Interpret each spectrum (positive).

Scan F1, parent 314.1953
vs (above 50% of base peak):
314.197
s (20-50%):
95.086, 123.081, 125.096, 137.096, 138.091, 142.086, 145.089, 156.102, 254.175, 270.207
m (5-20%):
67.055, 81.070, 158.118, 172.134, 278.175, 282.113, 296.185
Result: Best ion formula, uncertain: C16H28NO5+. RT = 4.1 min

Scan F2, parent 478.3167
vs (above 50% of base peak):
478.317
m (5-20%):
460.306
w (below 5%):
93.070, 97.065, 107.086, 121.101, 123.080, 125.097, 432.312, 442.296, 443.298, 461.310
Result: Best ion formula, uncertain: C27H44NO6+. RT = 4.1 min

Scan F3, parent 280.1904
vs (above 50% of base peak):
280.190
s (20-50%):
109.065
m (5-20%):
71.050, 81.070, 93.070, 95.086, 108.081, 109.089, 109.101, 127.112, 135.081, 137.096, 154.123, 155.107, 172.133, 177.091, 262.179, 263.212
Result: Composition C16H26NO3+; not identified further. RT = 4.0 min

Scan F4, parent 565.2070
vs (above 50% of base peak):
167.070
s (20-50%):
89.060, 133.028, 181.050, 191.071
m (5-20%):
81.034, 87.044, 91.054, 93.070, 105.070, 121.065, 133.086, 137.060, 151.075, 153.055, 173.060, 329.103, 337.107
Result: Composition C31H33O10+; not identified further. RT = 4.2 min

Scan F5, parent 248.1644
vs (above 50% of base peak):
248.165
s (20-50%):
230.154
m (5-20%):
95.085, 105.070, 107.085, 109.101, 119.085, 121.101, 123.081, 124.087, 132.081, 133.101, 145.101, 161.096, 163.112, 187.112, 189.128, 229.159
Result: Composition C15H22NO2+; not identified further. RT = 4.0 min

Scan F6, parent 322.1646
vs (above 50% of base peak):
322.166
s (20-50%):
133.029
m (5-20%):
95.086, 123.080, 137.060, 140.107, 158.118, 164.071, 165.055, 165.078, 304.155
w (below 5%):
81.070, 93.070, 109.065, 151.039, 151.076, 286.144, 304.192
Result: C17H24NO5+; most likely C17H23NO5 as [M+H]+. No structure assigned. RT = 4.0 min

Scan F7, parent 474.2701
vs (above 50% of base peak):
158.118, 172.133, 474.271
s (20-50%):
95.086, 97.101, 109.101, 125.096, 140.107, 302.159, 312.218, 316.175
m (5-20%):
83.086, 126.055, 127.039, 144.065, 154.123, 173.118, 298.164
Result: Best ion formula, uncertain: C23H40NO9+. This ion alone may not settle the call. RT = 4.1 min

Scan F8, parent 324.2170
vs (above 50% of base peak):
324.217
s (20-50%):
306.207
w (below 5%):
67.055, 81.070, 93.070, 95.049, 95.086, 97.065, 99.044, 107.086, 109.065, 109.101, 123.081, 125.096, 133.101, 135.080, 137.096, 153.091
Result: Composition C18H30NO4+; not identified further. RT = 4.0 min

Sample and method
Organism or sample type: Homo sapiens
MS platform: Q Exactive
Sample metadata: extract: 50% ethanol; method: C18 RP-UHPLC Q Exactive positive; swab type: S3; material: feces
Project: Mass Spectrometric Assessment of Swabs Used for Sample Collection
